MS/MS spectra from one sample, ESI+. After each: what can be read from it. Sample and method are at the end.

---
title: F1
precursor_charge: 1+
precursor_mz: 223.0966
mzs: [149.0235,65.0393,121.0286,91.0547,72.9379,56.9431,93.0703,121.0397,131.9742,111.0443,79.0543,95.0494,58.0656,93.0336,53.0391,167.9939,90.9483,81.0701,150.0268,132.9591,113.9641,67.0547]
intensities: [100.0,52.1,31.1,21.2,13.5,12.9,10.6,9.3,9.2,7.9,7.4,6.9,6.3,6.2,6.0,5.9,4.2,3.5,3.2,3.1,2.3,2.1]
label: ["C8H5O3+ loss of C4H10O","C5H5+","C7H5O2+","C7H7+",null,null,"C7H9+",null,null,"C6H7O2+","C6H7+","C6H7O+",null,"C6H5O+","C4H5+",null,null,null,null,null,null,null]
Assignment: Likely formula C12H14O4 ([M+H]+, ion C12H15O4+). RT = 1392 s.
Structure candidates for C12H14O4 [M+H]+, most likely first: 0.26 Diethyl phthalate, CCOC(=O)c1ccccc1C(=O)OCC | 0.06 Monobutyl phthalate, CCCCOC(=O)c1ccccc1C(=O)O | 0.68 none of these

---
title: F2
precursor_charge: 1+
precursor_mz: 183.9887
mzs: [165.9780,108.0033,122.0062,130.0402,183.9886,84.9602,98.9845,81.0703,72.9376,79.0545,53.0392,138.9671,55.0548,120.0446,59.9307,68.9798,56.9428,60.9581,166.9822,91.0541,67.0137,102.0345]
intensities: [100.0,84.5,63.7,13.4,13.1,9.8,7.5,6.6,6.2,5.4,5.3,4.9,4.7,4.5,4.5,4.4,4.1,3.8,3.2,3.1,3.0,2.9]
label: ["C7H4NS2+ loss of H2O","C6H4S+•","C6H4NS+ loss of CH2OS",null,"precursor",null,null,null,null,null,"C4H5+",null,null,"C7H6NO+ loss of S2",null,"C3HS+",null,null,null,null,null,null]
Assignment: Likely formula C7H5NOS2 ([M+H]+, ion C7H6NOS2+). RT = 1328 s.
Structure candidates for C7H5NOS2 [M+H]+, most likely first: 0.35 2-hydroxysulfanyl-1,3-benzothiazole, OSc1nc2ccccc2s1 | 0.08 N-(1,2-benzodithiol-3-ylidene)hydroxylamine, ON=c1ssc2ccccc12 | 0.57 none of these

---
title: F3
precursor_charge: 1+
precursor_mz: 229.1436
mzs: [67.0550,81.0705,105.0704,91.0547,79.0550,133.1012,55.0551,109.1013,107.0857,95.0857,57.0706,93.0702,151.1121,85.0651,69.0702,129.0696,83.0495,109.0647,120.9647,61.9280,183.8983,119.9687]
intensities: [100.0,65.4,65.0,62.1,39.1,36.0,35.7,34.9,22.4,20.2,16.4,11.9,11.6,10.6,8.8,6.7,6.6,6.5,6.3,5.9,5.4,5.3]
label: ["C5H7+","C6H9+","C8H9+","C7H7+","C6H7+","C10H13+ loss of C2H8O4","C4H7+","C8H13+","C8H11+","C7H11+","C4H9+","C7H9+","C10H15O+ loss of C2H6O3","C5H9O+","C5H9+","C10H9+","C5H7O+","C7H9O+",null,null,null,null]
Assignment: Likely formula C12H20O4 ([M+H]+, ion C12H21O4+). RT = 1390 s

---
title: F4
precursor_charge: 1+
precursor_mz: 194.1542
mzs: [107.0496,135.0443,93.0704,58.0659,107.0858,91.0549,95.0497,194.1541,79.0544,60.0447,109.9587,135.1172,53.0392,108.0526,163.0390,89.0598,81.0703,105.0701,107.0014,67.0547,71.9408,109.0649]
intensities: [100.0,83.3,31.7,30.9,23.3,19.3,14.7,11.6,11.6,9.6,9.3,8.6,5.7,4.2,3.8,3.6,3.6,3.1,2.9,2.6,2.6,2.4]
label: ["C7H7O+ loss of C5H13N",null,"C7H9+","C3H8N+","C8H11+ loss of C4H9NO","C7H7+","C6H7O+ loss of C6H13N","precursor","C6H7+","C2H6NO+",null,"C10H15+ loss of C2H5NO","C4H5+",null,null,null,null,null,null,null,null,null]
Assignment: The ion is C12H20NO+. RT = 1389 s

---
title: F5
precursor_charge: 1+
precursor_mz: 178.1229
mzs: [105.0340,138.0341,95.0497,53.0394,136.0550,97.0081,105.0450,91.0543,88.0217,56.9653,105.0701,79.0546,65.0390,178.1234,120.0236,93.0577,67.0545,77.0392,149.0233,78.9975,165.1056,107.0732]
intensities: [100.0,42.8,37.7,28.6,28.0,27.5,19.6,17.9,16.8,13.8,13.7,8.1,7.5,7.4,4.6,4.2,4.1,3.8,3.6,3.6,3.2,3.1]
label: ["C7H5O+ loss of C4H11N",null,"C6H7O+ loss of C5H9N","C4H5+",null,null,null,"C7H7+ loss of C4H9NO",null,null,"C8H9+ loss of C3H7NO","C6H7+ loss of C5H9NO","C5H5+","precursor",null,null,"C5H7+",null,null,null,null,null]
Assignment: The ion is C11H16NO+. RT = 1337 s

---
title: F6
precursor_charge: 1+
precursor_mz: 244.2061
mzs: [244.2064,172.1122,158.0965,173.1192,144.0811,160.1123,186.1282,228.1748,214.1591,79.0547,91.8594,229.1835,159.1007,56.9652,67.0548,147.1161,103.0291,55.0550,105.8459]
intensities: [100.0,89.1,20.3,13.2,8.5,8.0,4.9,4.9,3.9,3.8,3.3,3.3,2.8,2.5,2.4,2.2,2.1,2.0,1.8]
label: ["precursor","C12H14N+ loss of C5H12","C11H12N+ loss of C6H14",null,"C10H10N+","C11H14N+ loss of C6H12","C13H16N+ loss of C4H10","C16H22N+ loss of CH4","C15H20N+ loss of C2H6","C6H7+",null,null,null,null,null,null,null,null,null]
Assignment: The ion is C17H26N+. RT = 1342 s

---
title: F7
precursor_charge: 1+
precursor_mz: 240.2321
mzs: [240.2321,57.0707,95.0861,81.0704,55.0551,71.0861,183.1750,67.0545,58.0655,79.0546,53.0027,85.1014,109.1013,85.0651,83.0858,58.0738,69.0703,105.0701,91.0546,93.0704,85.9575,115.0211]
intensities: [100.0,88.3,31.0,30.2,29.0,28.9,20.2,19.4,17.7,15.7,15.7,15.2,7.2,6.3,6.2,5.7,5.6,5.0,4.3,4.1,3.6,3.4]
label: ["precursor","C4H9+","C7H11+","C6H9+","C4H7+","C5H11+","C12H23O+ loss of C3H7N","C5H7+","C3H8N+","C6H7+","C3HO+","C6H13+","C8H13+","C5H9O+","C6H11+",null,"C5H9+","C8H9+","C7H7+","C7H9+",null,null]
Assignment: The ion is C15H30NO+. RT = 1399 s

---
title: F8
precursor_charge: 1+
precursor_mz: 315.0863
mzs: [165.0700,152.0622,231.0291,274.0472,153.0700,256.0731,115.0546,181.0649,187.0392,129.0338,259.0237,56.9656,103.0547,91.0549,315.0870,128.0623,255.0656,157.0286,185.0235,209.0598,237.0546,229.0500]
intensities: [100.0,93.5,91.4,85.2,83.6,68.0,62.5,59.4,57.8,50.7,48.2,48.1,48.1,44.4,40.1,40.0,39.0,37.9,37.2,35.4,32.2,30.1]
label: ["C13H9+","C12H8+•","C12H7O5+ loss of C5H8O","C14H10O6+•","C12H9+","C15H12O4+•","C9H7+","C13H9O+","C11H7O3+","C9H5O+","C13H7O6+ loss of C4H8",null,"C8H7+","C7H7+","precursor","C10H8+•","C15H11O4+ loss of C2H4O2",null,null,"C14H9O2+","C15H9O3+ loss of C2H6O3","C13H9O4+ loss of C4H6O2"]
Assignment: Likely formula C17H14O6 ([M+H]+, ion C17H15O6+). RT = 1392 s

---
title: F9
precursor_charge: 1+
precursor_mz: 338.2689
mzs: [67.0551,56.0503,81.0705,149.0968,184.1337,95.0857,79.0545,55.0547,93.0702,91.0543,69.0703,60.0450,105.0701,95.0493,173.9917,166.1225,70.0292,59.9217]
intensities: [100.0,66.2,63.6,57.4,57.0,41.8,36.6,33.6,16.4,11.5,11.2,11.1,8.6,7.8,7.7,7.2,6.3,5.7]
label: ["C5H7+","C3H6N+","C6H9+","C10H13O+","C10H18NO2+","C7H11+","C6H7+","C4H7+","C7H9+","C7H7+","C5H9+","C2H6NO+","C8H9+","C6H7O+",null,"C10H16NO+","C3H4NO+",null]
Assignment: The ion is C20H36NO3+. RT = 1381 s.
Structure candidates for C20H35NO3 [M+H]+, most likely first: 0.33 2-acetamidooctadeca-9,12-dienoic acid, CCCCCC=CCC=CCCCCCCC(NC(C)=O)C(=O)O | 0.10 [(2S,3R,11E)-2-acetamidohexadeca-11,15-dien-3-yl] acetate, C=CCCC=CCCCCCCCC(OC(C)=O)C(C)NC(C)=O | 0.57 none of these

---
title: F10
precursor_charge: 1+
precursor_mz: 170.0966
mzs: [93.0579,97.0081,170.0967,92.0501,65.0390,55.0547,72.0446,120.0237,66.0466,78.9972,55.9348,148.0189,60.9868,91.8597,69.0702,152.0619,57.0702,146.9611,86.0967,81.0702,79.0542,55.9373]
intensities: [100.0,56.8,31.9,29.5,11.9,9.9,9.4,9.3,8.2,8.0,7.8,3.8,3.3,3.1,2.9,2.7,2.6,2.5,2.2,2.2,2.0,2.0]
label: ["C6H7N+•",null,"precursor","C6H6N+ loss of C6H6","C5H5+","C4H7+",null,null,null,null,null,null,null,null,null,null,null,null,null,null,null,null]
Assignment: The ion is C12H12N+. Class: Benzene and substituted derivatives. RT = 1389 s

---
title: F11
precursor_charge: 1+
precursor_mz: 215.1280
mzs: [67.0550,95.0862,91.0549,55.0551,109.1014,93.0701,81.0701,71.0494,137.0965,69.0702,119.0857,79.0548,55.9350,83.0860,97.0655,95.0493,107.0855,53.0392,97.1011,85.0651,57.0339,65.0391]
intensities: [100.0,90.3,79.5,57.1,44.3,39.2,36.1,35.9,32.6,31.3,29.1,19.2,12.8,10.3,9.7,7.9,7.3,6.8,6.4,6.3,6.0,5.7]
label: ["C5H7+","C7H11+","C7H7+","C4H7+","C8H13+","C7H9+","C6H9+","C4H7O+","C9H13O+ loss of C2H6O3","C5H9+","C9H11+ loss of C2H8O4","C6H7+",null,"C6H11+","C6H9O+","C6H7O+","C8H11+","C4H5+","C7H13+","C5H9O+","C3H5O+","C5H5+"]
Assignment: Likely formula C11H18O4 ([M+H]+, ion C11H19O4+). RT = 1336 s

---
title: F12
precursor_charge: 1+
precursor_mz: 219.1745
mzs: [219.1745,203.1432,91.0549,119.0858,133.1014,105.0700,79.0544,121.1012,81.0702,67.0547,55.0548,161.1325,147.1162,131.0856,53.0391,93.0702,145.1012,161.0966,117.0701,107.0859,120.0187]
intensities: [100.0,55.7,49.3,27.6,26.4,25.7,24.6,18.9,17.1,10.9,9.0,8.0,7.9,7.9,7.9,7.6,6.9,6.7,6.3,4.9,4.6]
label: ["precursor","C14H19O+ loss of CH4","C7H7+","C9H11+","C10H13+ loss of C5H10O","C8H9+","C6H7+","C9H13+ loss of C6H10O","C6H9+","C5H7+","C4H7+","C12H17+ loss of C3H6O","C11H15+ loss of C4H8O","C10H11+ loss of C5H12O","C4H5+","C7H9+","C11H13+ loss of C4H10O","C11H13O+ loss of C4H10","C9H9+","C8H11+",null]
Assignment: The ion is C15H23O+. RT = 1397 s

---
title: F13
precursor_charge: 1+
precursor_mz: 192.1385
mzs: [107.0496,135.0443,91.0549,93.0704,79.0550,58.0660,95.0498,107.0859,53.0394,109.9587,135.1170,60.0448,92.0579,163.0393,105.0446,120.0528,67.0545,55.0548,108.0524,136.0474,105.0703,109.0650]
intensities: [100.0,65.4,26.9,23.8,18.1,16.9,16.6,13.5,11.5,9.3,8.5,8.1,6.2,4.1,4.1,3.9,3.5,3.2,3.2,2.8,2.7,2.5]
label: ["C7H7O+ loss of C5H11N",null,"C7H7+","C7H9+ loss of C5H9NO","C6H7+","C3H8N+","C6H7O+ loss of C6H11N","C8H11+ loss of C4H7NO","C4H5+",null,"C10H15+ loss of C2H3NO","C2H6NO+",null,null,null,null,null,null,null,null,null,null]
Assignment: The ion is C12H18NO+. RT = 1399 s

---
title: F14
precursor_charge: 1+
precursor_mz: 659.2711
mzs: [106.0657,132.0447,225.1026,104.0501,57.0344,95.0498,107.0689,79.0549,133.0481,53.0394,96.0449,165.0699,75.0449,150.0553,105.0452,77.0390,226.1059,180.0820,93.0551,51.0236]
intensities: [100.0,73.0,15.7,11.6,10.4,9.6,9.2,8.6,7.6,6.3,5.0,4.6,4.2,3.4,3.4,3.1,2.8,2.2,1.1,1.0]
label: ["C7H8N+","C8H6NO+","C14H13N2O+","C7H6N+","C3H5O+","C6H7O+",null,"C6H7+",null,"C4H5+","C5H6NO+","C13H9+","C3H7O2+",null,null,null,null,null,null,null]
Assignment: The ion is C35H39N4O9+. This ion alone may not settle the call. RT = 1361 s

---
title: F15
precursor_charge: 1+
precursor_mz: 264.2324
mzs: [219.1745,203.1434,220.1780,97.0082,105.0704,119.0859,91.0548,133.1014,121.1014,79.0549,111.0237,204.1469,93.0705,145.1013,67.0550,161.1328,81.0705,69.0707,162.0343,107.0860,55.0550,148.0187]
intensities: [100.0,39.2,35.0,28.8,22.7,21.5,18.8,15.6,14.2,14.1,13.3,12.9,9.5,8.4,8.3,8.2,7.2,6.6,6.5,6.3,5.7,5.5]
label: ["C15H23O+ loss of C2H7N",null,null,null,"C8H9+","C9H11+","C7H7+","C10H13+","C9H13+","C6H7+",null,null,"C7H9+","C11H13+","C5H7+","C12H17+","C6H9+","C5H9+",null,"C8H11+","C4H7+",null]
Assignment: The ion is C17H30NO+. Class: Benzene and substituted derivatives. RT = 1347 s

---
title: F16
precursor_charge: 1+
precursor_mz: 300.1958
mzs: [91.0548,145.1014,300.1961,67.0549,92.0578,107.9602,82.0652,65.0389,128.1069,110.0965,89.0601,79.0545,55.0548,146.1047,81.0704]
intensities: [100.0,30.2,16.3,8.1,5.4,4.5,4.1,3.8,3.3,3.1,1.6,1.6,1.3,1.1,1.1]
label: ["C7H7+","C11H13+","precursor","C5H7+",null,null,"C5H8N+",null,null,null,null,null,null,null,null]
Assignment: The ion is C19H26NO2+. RT = 1332 s

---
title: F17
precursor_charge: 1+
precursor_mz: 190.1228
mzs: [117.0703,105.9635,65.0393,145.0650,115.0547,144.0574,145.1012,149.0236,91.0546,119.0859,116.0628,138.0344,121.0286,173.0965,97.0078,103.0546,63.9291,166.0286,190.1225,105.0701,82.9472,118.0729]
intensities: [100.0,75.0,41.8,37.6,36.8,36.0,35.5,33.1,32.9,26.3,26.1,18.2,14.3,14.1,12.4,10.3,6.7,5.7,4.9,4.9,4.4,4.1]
label: ["C9H9+ loss of C3H7NO",null,"C5H5+","C10H9O+ loss of C2H7N","C9H7+ loss of C3H9NO","C10H8O+•","C11H13+ loss of CH3NO",null,"C7H7+ loss of C5H9NO","C9H11+ loss of C3H5NO","C9H8+•",null,null,"C12H13O+ loss of NH3",null,"C8H7+ loss of C4H9NO",null,null,"precursor","C8H9+ loss of C4H7NO",null,null]
Assignment: The ion is C12H16NO+. RT = 1351 s

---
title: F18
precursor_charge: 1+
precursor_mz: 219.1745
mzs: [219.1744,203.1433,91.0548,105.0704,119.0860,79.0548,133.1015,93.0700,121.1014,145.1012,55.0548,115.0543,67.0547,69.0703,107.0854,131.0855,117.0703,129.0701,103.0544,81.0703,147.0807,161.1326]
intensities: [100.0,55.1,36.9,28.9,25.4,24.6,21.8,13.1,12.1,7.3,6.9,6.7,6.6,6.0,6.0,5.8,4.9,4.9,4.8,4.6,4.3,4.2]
label: ["precursor","C14H19O+ loss of CH4","C7H7+","C8H9+","C9H11+","C6H7+","C10H13+ loss of C5H10O","C7H9+","C9H13+ loss of C6H10O","C11H13+ loss of C4H10O","C4H7+","C9H7+","C5H7+","C5H9+","C8H11+","C10H11+ loss of C5H12O","C9H9+",null,"C8H7+","C6H9+","C10H11O+ loss of C5H12","C12H17+ loss of C3H6O"]
Assignment: The ion is C15H23O+. RT = 1346 s

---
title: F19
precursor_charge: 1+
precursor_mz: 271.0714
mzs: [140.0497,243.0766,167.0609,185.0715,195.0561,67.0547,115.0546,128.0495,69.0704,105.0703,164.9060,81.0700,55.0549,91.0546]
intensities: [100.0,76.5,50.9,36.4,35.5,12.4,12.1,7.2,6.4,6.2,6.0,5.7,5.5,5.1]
label: ["C10H6N+","C13H11N2O3+ loss of CO","C11H7N2+","C11H9N2O+ loss of C3H2O3","C12H7N2O+ loss of C2H4O3",null,"C9H7+","C9H6N+",null,null,null,null,null,"C7H7+"]
Assignment: Likely formula C14H10N2O4 ([M+H]+, ion C14H11N2O4+). RT = 1351 s

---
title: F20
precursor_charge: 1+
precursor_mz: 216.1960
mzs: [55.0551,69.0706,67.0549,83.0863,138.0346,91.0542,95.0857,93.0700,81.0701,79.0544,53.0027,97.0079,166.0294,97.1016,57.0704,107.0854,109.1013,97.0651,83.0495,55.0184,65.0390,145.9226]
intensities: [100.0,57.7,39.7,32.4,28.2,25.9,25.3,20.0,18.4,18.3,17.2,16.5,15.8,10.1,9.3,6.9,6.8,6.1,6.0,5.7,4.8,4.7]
label: ["C4H7+","C5H9+","C5H7+","C6H11+",null,"C7H7+","C7H11+","C7H9+","C6H9+","C6H7+","C3HO+",null,null,"C7H13+","C4H9+","C8H11+","C8H13+","C6H9O+","C5H7O+","C3H3O+","C5H5+",null]
Assignment: The ion is C12H26NO2+. RT = 1336 s

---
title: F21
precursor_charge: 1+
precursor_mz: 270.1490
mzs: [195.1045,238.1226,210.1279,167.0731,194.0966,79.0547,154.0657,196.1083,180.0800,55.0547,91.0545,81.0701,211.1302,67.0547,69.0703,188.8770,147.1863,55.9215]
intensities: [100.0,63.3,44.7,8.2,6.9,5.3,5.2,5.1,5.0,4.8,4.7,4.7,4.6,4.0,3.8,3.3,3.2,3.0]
label: ["C14H13N+•","C16H16NO+ loss of CH4O","C15H16N+ loss of C2H4O2",null,"C14H12N+ loss of C3H8O2","C6H7+","C11H8N+",null,null,"C4H7+","C7H7+","C6H9+",null,"C5H7+",null,null,null,null]
Assignment: Likely formula C17H19NO2 ([M+H]+, ion C17H20NO2+). RT = 1337 s.
Structure candidates for C17H19NO2 [M+H]+, most likely first: 0.08 COC(=O)C1=C(C)c2[nH]c3ccccc3c2C1C(C)C | 0.04 COC(=O)C(C#N)=Cc1cccc(C=CC(C)C)c1C | 0.03 C=CC(C)(C)c1c[nH]c2cc(C=CC(=O)OC)ccc12 (in silico) | 0.85 none of these

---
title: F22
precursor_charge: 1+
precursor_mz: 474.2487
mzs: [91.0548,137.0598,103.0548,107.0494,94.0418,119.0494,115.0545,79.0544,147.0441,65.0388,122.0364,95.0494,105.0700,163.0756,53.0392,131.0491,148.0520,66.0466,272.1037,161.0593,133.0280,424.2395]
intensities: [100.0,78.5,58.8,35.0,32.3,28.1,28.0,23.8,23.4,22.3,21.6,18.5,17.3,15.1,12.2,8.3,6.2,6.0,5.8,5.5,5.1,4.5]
label: ["C7H7+","C8H9O2+","C8H7+","C7H7O+","C6H6O+•","C8H7O+","C9H7+","C6H7+","C9H7O2+","C5H5+","C7H6O2+•","C6H7O+","C8H9+","C10H11O2+","C4H5+","C9H7O+",null,null,null,"C10H9O2+","C8H5O2+",null]
Assignment: The ion is C26H36NO7+. RT = 1346 s

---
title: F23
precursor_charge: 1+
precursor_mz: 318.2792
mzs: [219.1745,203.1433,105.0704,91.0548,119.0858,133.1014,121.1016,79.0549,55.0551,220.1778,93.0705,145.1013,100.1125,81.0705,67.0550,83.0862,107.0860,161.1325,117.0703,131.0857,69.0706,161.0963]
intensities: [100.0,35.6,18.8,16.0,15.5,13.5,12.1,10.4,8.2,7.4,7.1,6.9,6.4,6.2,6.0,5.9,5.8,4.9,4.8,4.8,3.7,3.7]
label: ["C15H23O+ loss of C6H13N","C14H19O+","C8H9+","C7H7+","C9H11+","C10H13+","C9H13+","C6H7+","C4H7+",null,"C7H9+","C11H13+","C6H14N+","C6H9+","C5H7+","C6H11+","C8H11+","C12H17+","C9H9+","C10H11+",null,null]
Assignment: The ion is C21H36NO+. RT = 1396 s

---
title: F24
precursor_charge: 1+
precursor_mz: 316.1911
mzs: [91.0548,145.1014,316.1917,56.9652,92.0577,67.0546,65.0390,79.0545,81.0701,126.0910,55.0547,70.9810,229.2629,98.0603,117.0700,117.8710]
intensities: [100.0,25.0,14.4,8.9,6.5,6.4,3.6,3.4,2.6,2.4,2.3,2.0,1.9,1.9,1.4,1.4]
label: ["C7H7+","C11H13+","precursor",null,null,"C5H7+",null,null,null,null,null,null,null,null,null,null]
Assignment: The ion is C19H26NO3+. RT = 1335 s

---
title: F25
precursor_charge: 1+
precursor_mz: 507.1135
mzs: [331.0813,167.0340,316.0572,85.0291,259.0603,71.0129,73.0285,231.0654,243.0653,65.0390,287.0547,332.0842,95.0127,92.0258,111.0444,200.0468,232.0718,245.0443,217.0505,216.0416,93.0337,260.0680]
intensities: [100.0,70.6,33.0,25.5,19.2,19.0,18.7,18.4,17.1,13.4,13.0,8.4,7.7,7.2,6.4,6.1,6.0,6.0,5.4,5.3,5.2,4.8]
label: ["C17H15O7+","C8H7O4+",null,"C4H5O2+","C14H11O5+","C3H3O2+","C3H5O2+","C13H11O4+","C14H11O4+","C5H5+",null,null,"C5H3O2+",null,"C6H7O2+",null,null,"C13H9O5+","C12H9O4+",null,"C6H5O+",null]
Assignment: Likely formula C23H22O13 ([M+H]+, ion C23H23O13+). RT = 1326 s.
Structure candidates for C23H22O13 [M+H]+, most likely first: 0.14 COc1cc(O)c2c(=O)c(OC3OC(C(=O)O)C(O)C(O)C3O)c(-c3ccc(O)c(OC)c3)oc2c1 (in silico) | 0.04 COc1cc(O)c2c(=O)c(OC3OC(C(=O)O)C(O)C(O)C3O)c(-c3ccc(OC)c(O)c3)oc2c1 (in silico) | 0.82 none of these

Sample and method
MS platform: Thermo-Fisher Q-Orbitrap MS/MS
Study design: Non-targeted UHPLC-Q-Exactive screening of pyrrolizidine alkaloids in Chinese medicinal plants. Runs are plant extracts.
Preparation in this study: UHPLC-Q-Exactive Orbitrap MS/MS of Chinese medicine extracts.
Study: B metadata-massive datasets upload-2021-11-1
